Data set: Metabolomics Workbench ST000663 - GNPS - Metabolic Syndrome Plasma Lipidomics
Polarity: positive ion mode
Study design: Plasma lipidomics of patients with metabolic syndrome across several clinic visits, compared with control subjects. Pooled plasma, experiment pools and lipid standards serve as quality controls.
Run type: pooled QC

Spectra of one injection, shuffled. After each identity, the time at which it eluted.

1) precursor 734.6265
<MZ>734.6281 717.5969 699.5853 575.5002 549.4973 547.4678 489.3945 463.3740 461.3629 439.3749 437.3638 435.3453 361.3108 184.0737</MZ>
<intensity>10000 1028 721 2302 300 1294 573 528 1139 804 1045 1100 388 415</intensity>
<assignment>"C45H84NO6+ (precursor)" "" "" "C37H67O4+" "" "" "C31H53O4+" "" "C29H49O4+" "" "C27H49O4+" "C27H47O4+" "C24H41O2+" ""</assignment>
Result: [M+NH4]+ of TG 42:3, C45H80O6 (rule-based lipid annotation). Only the total of carbons and double bonds is known. Retention 9.1 min.

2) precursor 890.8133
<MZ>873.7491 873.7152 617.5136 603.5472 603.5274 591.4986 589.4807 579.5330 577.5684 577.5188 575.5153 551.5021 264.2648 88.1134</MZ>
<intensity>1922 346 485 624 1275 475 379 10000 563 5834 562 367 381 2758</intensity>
<assignment>"" "" "" "" "" "C37H67O5+" "" "C37H71O4+" "" "C37H69O4+" "" "" "" ""</assignment>
Result: Ion C56H108NO6+, likely [M+NH4]+ of C56H104O6; structure open. Estimated probability 0.96. Retention 10.2 min.

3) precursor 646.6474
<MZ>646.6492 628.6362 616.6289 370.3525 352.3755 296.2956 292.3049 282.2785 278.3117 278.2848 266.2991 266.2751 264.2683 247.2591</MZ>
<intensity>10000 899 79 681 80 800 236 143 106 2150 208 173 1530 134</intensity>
<assignment>"C43H84NO2+ (precursor)" "C43H82NO+" "" "" "" "C19H38NO+" "" "C18H36NO+" "" "C19H36N+" "" "" "C18H34N+" ""</assignment>
Result: Ion formula C43H84NO2+; adduct and structure open. Class: Sphingolipids. Estimated probability 0.99. Retention 9.1 min.

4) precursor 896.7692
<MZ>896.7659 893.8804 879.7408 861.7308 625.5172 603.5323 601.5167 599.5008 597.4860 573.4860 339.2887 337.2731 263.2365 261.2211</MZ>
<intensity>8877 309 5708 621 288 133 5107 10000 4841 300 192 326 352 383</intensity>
<assignment>"C57H102NO6+ (precursor)" "" "C57H99O6+" "C57H97O5+" "" "" "C39H69O4+" "C39H67O4+" "C39H65O4+" "" "" "" "" ""</assignment>
Result: triacylglycerol; TG 54:6; C57H98O6; [M+NH4]+. Only the total of carbons and double bonds is known. Retention 10.1 min.

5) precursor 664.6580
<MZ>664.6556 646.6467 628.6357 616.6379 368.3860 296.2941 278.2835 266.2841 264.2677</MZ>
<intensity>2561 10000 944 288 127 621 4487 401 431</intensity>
<assignment>"C43H86NO3+ (precursor)" "C43H84NO2+" "C43H82NO+" "" "" "C19H38NO+" "C19H36N+" "C18H36N+" "C18H34N+"</assignment>
Result: Ion C43H86NO3+, likely [M+H]+ of C43H85NO3; structure open. Class: Sphingolipids. Estimated probability 0.99. Retention 9.1 min.

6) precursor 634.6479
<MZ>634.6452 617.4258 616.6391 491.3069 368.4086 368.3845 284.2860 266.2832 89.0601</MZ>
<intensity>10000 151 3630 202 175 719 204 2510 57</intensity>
<assignment>"C42H84NO2+ (precursor)" "" "C42H82NO+" "" "" "" "" "C18H36N+" ""</assignment>
Result: Ion formula C42H84NO2+; adduct and structure open. Estimated probability 1.00. Retention 9.1 min.
Candidates for C42H83NO2 [M+H]+, with the chance of each: 0.30 N-[(E,2S,3R)-3-hydroxyoctadec-4-en-2-yl]tetracosanamide, CCCCCCCCCCCCCC=CC(O)C(C)NC(=O)CCCCCCCCCCCCCCCCCCCCCCC; 0.70 other

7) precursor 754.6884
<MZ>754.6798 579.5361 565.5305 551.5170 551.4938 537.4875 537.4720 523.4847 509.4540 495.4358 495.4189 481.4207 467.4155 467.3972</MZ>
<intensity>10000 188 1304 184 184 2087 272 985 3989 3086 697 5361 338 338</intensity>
<assignment>"" "" "" "" "" "C34H65O4+" "" "" "C32H61O4+" "" "" "" "" ""</assignment>
Result: [M+NH4]+ of TG 43:0, C46H88O6 (rule-based lipid annotation). Sum composition; the individual chains are not resolved. Retention 10.0 min.

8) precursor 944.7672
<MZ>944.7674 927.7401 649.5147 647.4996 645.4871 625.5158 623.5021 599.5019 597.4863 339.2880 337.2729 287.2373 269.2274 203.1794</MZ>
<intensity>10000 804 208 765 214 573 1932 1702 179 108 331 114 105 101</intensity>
<assignment>"C61H102NO6+ (precursor)" "C61H99O6+" "C43H69O4+" "C43H67O4+" "C43H65O4+" "C41H69O4+" "C41H67O4+" "C39H67O4+" "C39H65O4+" "C21H39O3+" "C21H37O3+" "C20H31O+" "C20H29+" "C15H23+"</assignment>
Result: triacylglycerol; TG 58:10; C61H98O6; [M+NH4]+. Retention 10.0 min.

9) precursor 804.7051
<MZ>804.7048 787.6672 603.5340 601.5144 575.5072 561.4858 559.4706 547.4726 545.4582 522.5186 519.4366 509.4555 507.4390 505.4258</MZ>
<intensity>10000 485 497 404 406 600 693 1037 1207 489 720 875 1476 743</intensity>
<assignment>"C50H94NO6+ (precursor)" "" "C39H71O4+" "" "" "C36H65O4+" "C36H63O4+" "C35H63O4+" "C35H61O4+" "C38H66+•" "" "C32H61O4+" "C32H59O4+" "C32H57O4+"</assignment>
Result: Ion formula C50H94NO6+; adduct and structure open. Class: Glycerolipids. Estimated probability 0.98. Retention 9.8 min.

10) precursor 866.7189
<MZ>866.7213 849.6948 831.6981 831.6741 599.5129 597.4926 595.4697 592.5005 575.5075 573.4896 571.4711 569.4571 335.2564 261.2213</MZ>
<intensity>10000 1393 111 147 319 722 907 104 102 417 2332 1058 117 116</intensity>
<assignment>"C55H96NO6+ (precursor)" "C55H93O6+" "" "" "" "" "C39H63O4+" "" "" "C37H65O4+" "C37H63O4+" "C37H61O4+" "C21H35O3+" "C18H29O+"</assignment>
Result: Ion formula C55H96NO6+; adduct and structure open. Class: Glycerolipids. Estimated probability 0.99. Retention 9.6 min.

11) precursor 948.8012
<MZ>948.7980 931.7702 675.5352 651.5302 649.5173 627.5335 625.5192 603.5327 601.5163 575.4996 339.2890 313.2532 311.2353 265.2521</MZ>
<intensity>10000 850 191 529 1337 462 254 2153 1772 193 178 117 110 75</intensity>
<assignment>"C61H106NO6+ (precursor)" "C61H103O6+" "C45H71O4+" "C43H71O4+" "C43H69O4+" "C41H71O4+" "C41H69O4+" "C39H71O4+" "C39H69O4+" "C37H67O4+" "C21H39O3+" "C22H33O+" "C22H31O+" ""</assignment>
Result: triacylglycerol; TG 58:8; C61H102O6; [M+NH4]+. Retention 10.3 min.

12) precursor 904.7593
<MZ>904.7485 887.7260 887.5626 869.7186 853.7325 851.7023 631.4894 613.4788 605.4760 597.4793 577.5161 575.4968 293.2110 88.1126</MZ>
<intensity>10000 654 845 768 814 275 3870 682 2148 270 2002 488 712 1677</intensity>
<assignment>"C55H102NO8+ (precursor)" "" "" "C55H97O7+" "" "" "C39H67O6+" "" "C37H65O6+" "" "C37H69O4+" "" "C18H29O3+" ""</assignment>
Result: Ion formula C55H102NO8+; adduct and structure open. Class: Glycerolipids. Estimated probability 0.99. Retention 9.0 min.

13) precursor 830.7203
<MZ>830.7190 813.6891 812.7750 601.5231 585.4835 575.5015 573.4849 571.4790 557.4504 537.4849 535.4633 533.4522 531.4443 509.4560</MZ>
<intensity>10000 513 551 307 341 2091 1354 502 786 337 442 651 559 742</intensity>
<assignment>"C52H96NO6+ (precursor)" "" "" "" "C38H65O4+" "C37H67O4+" "C37H65O4+" "" "" "C34H65O4+" "" "" "" "C32H61O4+"</assignment>
Result: Ion formula C52H96NO6+; adduct and structure open. Class: Glycerolipids. Estimated probability 0.94. Retention 10.0 min.

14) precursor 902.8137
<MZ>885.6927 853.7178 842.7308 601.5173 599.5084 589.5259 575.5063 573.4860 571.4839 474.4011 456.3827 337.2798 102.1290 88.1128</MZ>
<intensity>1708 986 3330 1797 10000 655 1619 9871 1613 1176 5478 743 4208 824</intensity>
<assignment>"" "" "C54H98O6+•" "C39H69O4+" "" "" "C37H67O4+" "C37H65O4+" "" "" "C30H50NO2+" "" "" ""</assignment>
Result: Ion formula C57H108NO6+; adduct and structure open. Class: Glycerolipids. Estimated probability 0.93. Retention 10.0 min.

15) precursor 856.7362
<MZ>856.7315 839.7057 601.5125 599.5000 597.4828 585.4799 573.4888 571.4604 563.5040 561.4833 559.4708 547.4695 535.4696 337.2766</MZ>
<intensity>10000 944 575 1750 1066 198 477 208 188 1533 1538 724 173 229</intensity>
<assignment>"C54H98NO6+ (precursor)" "" "" "C39H67O4+" "" "" "C37H65O4+" "C36H61NO4+•" "C36H67O4+" "" "C36H63O4+" "C35H63O4+" "C34H63O4+" "C24H35N+•"</assignment>
Result: Level 3: TG 51:5 | C54H94O6 | [M+NH4]+. Retention 10.0 min.

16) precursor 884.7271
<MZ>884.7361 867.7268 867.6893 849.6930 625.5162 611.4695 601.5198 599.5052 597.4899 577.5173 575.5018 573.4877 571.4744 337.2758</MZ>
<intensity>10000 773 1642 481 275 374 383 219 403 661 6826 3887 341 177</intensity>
<assignment>"C55H98NO7+ (precursor)" "C55H97NO6+•" "" "C55H93O6+" "C41H69O4+" "C39H63O5+" "C39H69O4+" "" "C39H65O4+" "C37H69O4+" "C37H67O4+" "C37H65O4+" "C37H63O4+" ""</assignment>
Result: Ion formula C55H98NO7+; adduct and structure open. Estimated probability 0.99. Retention 9.6 min.

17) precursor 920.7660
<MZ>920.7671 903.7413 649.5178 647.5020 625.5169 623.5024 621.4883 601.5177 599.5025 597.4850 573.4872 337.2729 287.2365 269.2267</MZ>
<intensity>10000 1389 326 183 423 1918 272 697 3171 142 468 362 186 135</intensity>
<assignment>"C59H102NO6+ (precursor)" "C59H99O6+" "C43H69O4+" "C43H67O4+" "C41H69O4+" "C41H67O4+" "C41H65O4+" "C39H69O4+" "C39H67O4+" "C39H65O4+" "C37H65O4+" "C21H37O3+" "C20H31O+" "C20H29+"</assignment>
Result: [M+NH4]+ of TG 56:8, C59H98O6 (rule-based lipid annotation). Retention 10.0 min.

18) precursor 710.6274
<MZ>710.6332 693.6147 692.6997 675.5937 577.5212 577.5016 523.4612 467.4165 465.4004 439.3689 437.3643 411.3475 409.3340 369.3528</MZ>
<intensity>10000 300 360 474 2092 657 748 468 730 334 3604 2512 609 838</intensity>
<assignment>"C43H84NO6+ (precursor)" "" "" "C43H79O5+" "" "" "" "" "" "" "C27H49O4+" "C25H47O4+" "" "C27H45+"</assignment>
Result: Ion formula C43H84NO6+; adduct and structure open. Class: Glycerolipids. Estimated probability 1.00. Retention 9.3 min.

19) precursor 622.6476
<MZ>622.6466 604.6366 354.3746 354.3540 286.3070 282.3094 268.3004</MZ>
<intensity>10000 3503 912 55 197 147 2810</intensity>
<assignment>"C41H84NO2+ (precursor)" "C41H82NO+" "C23H48NO+" "" "" "" "C18H38N+"</assignment>
Result: Ion C41H84NO2+, likely [M+H]+ of C41H83NO2; structure open. Class: Fatty Acyls. Estimated probability 0.99. Retention 9.1 min.
Candidates for C41H83NO2 [M+H]+, with the chance of each: 0.19 CCCCCCCCCCCCCCCCCCCCCCC(=O)NC(C)C(O)CCCCCCCCCCCCCCC (in silico); 0.81 other

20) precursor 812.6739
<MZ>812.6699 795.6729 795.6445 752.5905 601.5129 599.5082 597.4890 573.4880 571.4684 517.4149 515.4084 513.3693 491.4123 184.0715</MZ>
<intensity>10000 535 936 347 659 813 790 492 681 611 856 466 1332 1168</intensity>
<assignment>"C51H90NO6+ (precursor)" "C51H89NO5+•" "C51H87O6+" "C48H80O6+•" "" "" "C39H65O4+" "C37H65O4+" "C37H63O4+" "C32H55NO4+•" "C33H55O4+" "" "" ""</assignment>
Result: The ion is best explained as C51H90NO6+. Retention 9.3 min.

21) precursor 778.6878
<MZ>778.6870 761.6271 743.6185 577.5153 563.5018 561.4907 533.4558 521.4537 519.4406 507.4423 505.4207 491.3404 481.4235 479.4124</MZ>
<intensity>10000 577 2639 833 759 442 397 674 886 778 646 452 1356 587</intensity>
<assignment>"C48H92NO6+ (precursor)" "" "" "C37H69O4+" "C36H67O4+" "C36H65O4+" "C34H61O4+" "C33H61O4+" "C33H59O4+" "C32H59O4+" "" "" "C30H57O4+" ""</assignment>
Result: Lipid: TG 45:2 (C48H88O6, [M+NH4]+). Retention 9.8 min.

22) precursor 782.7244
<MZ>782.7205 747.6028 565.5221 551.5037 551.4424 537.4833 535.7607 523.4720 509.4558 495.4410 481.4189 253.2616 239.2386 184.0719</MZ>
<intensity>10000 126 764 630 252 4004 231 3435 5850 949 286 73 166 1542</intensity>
<assignment>"C48H96NO6+ (precursor)" "" "C36H69O4+" "C35H67O4+" "" "" "" "C33H63O4+" "C32H61O4+" "C31H59O4+" "" "" "" ""</assignment>
Result: triacylglycerol; TG 45:0; C48H92O6; [M+NH4]+. Sum composition; the individual chains are not resolved. Retention 10.2 min.

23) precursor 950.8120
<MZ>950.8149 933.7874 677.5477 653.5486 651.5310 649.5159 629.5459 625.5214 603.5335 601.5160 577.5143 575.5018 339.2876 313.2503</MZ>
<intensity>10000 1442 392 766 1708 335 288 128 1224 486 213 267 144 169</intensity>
<assignment>"C61H108NO6+ (precursor)" "C61H105O6+" "C45H73O4+" "C43H73O4+" "C43H71O4+" "C43H69O4+" "C41H73O4+" "C41H69O4+" "C39H71O4+" "C39H69O4+" "" "C37H67O4+" "C21H39O3+" "C22H33O+"</assignment>
Result: Lipid: TG 58:7 (C61H104O6, [M+NH4]+). Sum composition; the individual chains are not resolved. Retention 10.4 min.

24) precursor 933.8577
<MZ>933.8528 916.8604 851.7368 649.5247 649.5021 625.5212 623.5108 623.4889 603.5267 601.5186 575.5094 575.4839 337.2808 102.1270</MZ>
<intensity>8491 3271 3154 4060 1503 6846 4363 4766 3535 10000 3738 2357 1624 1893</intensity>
<assignment>"C58H113N2O6+ (precursor)" "C58H112N2O5+•" "" "C39H71NO6+•" "" "" "C37H69NO6+•" "" "C34H71N2O6+" "C34H69N2O6+" "" "" "" "C6H16N+"</assignment>
Result: Ion formula C58H113N2O6+; adduct and structure open. Another ion of the same compound would help confirm this. Estimated probability 0.91. Retention 10.2 min.

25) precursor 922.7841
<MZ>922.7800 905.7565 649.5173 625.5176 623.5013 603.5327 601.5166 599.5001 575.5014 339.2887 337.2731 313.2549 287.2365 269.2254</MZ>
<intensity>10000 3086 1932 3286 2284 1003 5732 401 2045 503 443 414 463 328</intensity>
<assignment>"C59H104NO6+ (precursor)" "C59H101O6+" "C43H69O4+" "C41H69O4+" "C41H67O4+" "C39H71O4+" "C39H69O4+" "C39H67O4+" "C37H67O4+" "C21H39O3+" "C21H37O3+" "" "C20H31O+" "C20H29+"</assignment>
Result: [M+NH4]+ of TG 56:7, C59H100O6 (rule-based lipid annotation). Retention 10.2 min.

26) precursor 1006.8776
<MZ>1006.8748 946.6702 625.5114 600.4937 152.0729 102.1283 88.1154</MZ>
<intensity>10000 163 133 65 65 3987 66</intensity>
<assignment>"C65H116NO6+ (precursor)" "" "" "" "" "C6H16N+" ""</assignment>
Result: Ion formula C65H116NO6+; adduct and structure open. Estimated probability 0.96. Retention 10.3 min.

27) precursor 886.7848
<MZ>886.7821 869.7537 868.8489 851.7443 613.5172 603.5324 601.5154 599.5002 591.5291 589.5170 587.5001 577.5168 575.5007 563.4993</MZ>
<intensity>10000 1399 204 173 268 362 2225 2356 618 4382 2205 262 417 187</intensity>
<assignment>"C56H104NO6+ (precursor)" "C56H101O6+" "" "" "C40H69O4+" "C39H71O4+" "C39H69O4+" "C39H67O4+" "" "C38H69O4+" "C38H67O4+" "C37H69O4+" "C37H67O4+" "C36H67O4+"</assignment>
Result: Level 3: TG 53:4 | C56H100O6 | [M+NH4]+. Sum composition; the individual chains are not resolved. Retention 10.4 min.

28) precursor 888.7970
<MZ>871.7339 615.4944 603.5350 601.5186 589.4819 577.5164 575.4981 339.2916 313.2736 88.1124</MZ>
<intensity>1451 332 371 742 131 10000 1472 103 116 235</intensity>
<assignment>"" "" "" "C39H69O4+" "" "C37H69O4+" "" "" "" ""</assignment>
Result: Ion C56H106NO6+, likely [M+NH4]+ of C56H102O6; structure open. Estimated probability 0.91. Retention 10.0 min.

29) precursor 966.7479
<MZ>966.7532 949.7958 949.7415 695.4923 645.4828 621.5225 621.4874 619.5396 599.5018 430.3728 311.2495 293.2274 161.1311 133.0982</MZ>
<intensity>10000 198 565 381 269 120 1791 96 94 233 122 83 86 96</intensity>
<assignment>"C63H100NO6+ (precursor)" "" "" "C46H65NO4+•" "" "C42H69O3+" "C41H65O4+" "" "C39H67O4+" "" "" "C22H29+" "" ""</assignment>
Result: Ion formula C63H100NO6+; adduct and structure open. Estimated probability 0.99. Retention 9.8 min.

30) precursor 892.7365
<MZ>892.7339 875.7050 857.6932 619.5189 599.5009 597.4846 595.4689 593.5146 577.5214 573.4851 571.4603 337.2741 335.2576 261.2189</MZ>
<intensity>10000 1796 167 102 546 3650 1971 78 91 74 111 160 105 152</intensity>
<assignment>"C57H98NO6+ (precursor)" "" "" "" "C39H67O4+" "C39H65O4+" "C39H63O4+" "" "" "" "" "C21H37O3+" "" ""</assignment>
Result: Ion formula C57H98NO6+; adduct and structure open. Estimated probability 1.00. Retention 9.7 min.
